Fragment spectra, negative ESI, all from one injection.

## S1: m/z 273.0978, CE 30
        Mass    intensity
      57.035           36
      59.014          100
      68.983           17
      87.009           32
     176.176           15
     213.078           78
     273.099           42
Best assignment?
The ion is C12H17O7-. RT 12.4 min.
Peak formulas, by exact mass: 57.035: C3H5O- | 59.014: C2H3O2- | 87.009: C3H3O3- | 213.078: C10H13O5- (loss of C2H4O2) | 273.099: precursor

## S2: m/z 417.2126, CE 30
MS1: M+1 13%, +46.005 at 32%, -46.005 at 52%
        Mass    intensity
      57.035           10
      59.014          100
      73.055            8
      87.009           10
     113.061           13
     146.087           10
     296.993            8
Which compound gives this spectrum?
The ion is C20H33O9-. RT 12.4 min.
Peak formulas, by exact mass: 57.035: C3H5O- | 59.014: C2H3O2- | 87.009: C3H3O3- | 113.061: C6H9O2-

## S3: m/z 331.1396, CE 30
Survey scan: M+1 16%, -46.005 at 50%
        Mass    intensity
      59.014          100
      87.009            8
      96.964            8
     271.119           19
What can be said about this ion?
The ion is C15H23O8-. RT 12.4 min.
Peak formulas, by exact mass: 59.014: C2H3O2- | 87.009: C3H3O3- | 271.119: C13H19O6- (loss of C2H4O2)

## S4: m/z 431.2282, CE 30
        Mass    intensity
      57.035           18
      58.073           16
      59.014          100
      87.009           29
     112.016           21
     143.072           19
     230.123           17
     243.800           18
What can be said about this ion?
The ion is C21H35O9-. RT 12.4 min.
Peak formulas, by exact mass: 57.035: C3H5O- | 59.014: C2H3O2- | 87.009: C3H3O3- | 112.016: C5H4O3-• | 143.072: C7H11O3-

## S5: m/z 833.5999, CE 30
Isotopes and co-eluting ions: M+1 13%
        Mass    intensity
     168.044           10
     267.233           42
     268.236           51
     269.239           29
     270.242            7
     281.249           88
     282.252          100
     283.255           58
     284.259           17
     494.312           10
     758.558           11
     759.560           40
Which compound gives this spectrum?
Unknown. RT 12.4 min.

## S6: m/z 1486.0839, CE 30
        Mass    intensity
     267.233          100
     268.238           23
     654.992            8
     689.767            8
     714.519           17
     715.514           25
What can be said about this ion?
Unknown. RT 12.4 min.

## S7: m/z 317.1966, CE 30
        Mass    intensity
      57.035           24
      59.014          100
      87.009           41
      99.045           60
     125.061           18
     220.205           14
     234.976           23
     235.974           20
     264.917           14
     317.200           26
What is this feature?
The ion is C16H29O6-. RT 12.4 min.
Peak formulas, by exact mass: 57.035: C3H5O- | 59.014: C2H3O2- | 87.009: C3H3O3- | 99.045: C5H7O2- | 125.061: C7H9O2- | 317.200: precursor

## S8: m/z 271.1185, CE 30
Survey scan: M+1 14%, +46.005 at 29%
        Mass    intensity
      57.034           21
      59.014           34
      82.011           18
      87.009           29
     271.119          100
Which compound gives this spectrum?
The ion is C13H19O6-. RT 12.4 min.
Peak formulas, by exact mass: 57.034: C3H5O- | 59.014: C2H3O2- | 87.009: C3H3O3- | 271.119: precursor

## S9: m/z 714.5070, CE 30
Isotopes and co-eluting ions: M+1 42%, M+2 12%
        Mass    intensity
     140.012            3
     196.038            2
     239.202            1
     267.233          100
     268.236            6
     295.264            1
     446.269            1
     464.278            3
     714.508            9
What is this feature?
Lipid: PE 17:1_17:1 (C39H74NO8P, [M-H]-). RT 12.4 min.
Peak formulas, by exact mass: 267.233: C17H31O2- | 714.508: precursor

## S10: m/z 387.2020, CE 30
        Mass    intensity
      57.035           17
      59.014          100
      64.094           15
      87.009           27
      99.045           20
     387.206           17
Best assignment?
The ion is C19H31O8-. RT 12.3 min.
Peak formulas, by exact mass: 57.035: C3H5O- | 59.014: C2H3O2- | 87.009: C3H3O3- | 99.045: C5H7O2- | 387.206: precursor

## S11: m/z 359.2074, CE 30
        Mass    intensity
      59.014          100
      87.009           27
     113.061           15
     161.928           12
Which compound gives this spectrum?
The ion is C18H31O7-. RT 12.3 min.
Peak formulas, by exact mass: 59.014: C2H3O2- | 87.009: C3H3O3- | 113.061: C6H9O2-

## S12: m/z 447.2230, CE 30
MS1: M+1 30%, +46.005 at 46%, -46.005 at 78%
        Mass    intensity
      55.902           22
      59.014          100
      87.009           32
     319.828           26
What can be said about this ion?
The ion is C21H35O10-. RT 12.4 min.
Peak formulas, by exact mass: 59.014: C2H3O2- | 87.009: C3H3O3-

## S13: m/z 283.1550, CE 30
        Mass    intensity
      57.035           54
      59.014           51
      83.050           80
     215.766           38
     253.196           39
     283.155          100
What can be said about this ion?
The ion is C15H23O5-. RT 12.4 min.
Peak formulas, by exact mass: 57.035: C3H5O- | 59.014: C2H3O2- | 83.050: C5H7O- | 283.155: precursor

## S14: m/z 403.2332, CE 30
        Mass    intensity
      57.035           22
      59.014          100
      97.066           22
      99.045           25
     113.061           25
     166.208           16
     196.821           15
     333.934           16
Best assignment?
The ion is C20H35O8-. RT 12.4 min.
Peak formulas, by exact mass: 57.035: C3H5O- | 59.014: C2H3O2- | 97.066: C6H9O- | 99.045: C5H7O2- | 113.061: C6H9O2-

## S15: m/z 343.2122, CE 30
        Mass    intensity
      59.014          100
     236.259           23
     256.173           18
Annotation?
The ion is C18H31O6-. RT 12.4 min.
Peak formulas, by exact mass: 59.014: C2H3O2-

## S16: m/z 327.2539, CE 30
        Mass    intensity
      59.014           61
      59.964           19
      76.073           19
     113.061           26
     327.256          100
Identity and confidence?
The ion is C19H35O4-. RT 12.4 min.
Peak formulas, by exact mass: 59.014: C2H3O2- | 113.061: C6H9O2- | 327.256: precursor

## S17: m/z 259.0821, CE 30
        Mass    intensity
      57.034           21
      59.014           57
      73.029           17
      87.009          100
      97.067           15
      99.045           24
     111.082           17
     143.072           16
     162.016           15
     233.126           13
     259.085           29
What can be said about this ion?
The ion is C11H15O7-. RT 12.4 min.
Peak formulas, by exact mass: 57.034: C3H5O- | 59.014: C2H3O2- | 73.029: C3H5O2- | 87.009: C3H3O3- | 97.067: C6H9O- | 99.045: C5H7O2- | 111.082: C7H11O- | 143.072: C7H11O3- | 259.085: precursor

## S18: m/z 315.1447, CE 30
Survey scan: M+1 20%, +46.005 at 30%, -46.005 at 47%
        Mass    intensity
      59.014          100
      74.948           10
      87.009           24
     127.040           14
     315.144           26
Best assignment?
The ion is C15H23O7-. RT 12.4 min.
Peak formulas, by exact mass: 59.014: C2H3O2- | 87.009: C3H3O3- | 127.040: C6H7O3- | 315.144: precursor

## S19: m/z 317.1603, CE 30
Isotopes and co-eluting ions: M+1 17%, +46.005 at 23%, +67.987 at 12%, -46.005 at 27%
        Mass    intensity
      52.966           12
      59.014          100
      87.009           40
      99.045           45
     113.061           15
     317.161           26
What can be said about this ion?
The ion is C15H25O7-. RT 12.4 min.
Peak formulas, by exact mass: 59.014: C2H3O2- | 87.009: C3H3O3- | 99.045: C5H7O2- | 113.061: C6H9O2- | 317.161: precursor

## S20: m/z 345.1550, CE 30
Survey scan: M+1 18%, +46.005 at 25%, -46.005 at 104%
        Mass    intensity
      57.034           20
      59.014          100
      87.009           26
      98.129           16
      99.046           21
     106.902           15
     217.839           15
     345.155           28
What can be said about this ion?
The ion is C16H25O8-. RT 12.4 min.
Peak formulas, by exact mass: 57.034: C3H5O- | 59.014: C2H3O2- | 87.009: C3H3O3- | 99.046: C5H7O2- | 345.155: precursor

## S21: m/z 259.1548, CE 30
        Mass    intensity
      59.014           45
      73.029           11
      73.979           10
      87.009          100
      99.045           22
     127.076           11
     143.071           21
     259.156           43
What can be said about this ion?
The ion is C13H23O5-. RT 12.4 min.
Peak formulas, by exact mass: 59.014: C2H3O2- | 73.029: C3H5O2- | 87.009: C3H3O3- | 99.045: C5H7O2- | 127.076: C7H11O2- | 143.071: C7H11O3- | 259.156: precursor

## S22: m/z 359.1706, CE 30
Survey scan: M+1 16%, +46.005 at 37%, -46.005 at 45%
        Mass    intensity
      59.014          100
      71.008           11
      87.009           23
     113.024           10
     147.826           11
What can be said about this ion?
The ion is C17H27O8-. RT 12.4 min.
Peak formulas, by exact mass: 59.014: C2H3O2- | 87.009: C3H3O3- | 113.024: C5H5O3-

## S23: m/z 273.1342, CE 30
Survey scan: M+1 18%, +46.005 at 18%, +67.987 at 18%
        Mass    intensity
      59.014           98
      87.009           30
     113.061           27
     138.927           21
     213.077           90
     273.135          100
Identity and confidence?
The ion is C13H21O6-. RT 12.4 min.
Peak formulas, by exact mass: 59.014: C2H3O2- | 87.009: C3H3O3- | 113.061: C6H9O2- | 213.077: C10H13O5- (loss of C3H8O) | 273.135: precursor

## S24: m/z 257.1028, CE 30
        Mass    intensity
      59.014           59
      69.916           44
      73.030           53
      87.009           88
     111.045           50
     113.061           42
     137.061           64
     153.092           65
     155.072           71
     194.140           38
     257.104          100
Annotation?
The ion is C12H17O6-. RT 12.4 min.
Peak formulas, by exact mass: 59.014: C2H3O2- | 73.030: C3H5O2- | 87.009: C3H3O3- | 111.045: C6H7O2- | 113.061: C6H9O2- | 137.061: C8H9O2- | 153.092: C9H13O2- | 155.072: C8H11O3- | 257.104: precursor
Possible structures for C12H18O6 [M-H]- (probability): CC(=O)C1(C)CC2(O)OC(C)(C(C)=O)OC2(C)O1: 0.11 | 8alpha-Acetoxy-5alpha-hydroxy-7-oxodecan-10-olide, CC(=O)OC1CC(C)OC(=O)CCC(O)CC1=O: 0.03 | other: 0.86

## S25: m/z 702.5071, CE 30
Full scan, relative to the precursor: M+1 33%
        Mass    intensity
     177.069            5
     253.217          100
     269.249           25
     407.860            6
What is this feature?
Lipid PE 33:1 (C38H74NO8P, [M-H]-); chains and positions are not fixed. RT 12.4 min.
Peak formulas, by exact mass: 177.069: C7H14O3P- | 253.217: C16H29O2- | 269.249: C17H33O2-

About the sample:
Organism: Caenorhabditis elegans
Acquired on: Thermo Orbitrap ID-X Tribrid
Sample: genotype: osm-8(dr170) mutant; time: day 1 adult; medium: NGM plates with OP50, 51 mM NaCl; method: negative mode lipidomics, C18; material: whole worms (day 1 adults); chromatography: Reversed phase; Thermo Accucore Vanquish C18+ UHPLC (100 x 2.1mm, 1.5um)
Dataset: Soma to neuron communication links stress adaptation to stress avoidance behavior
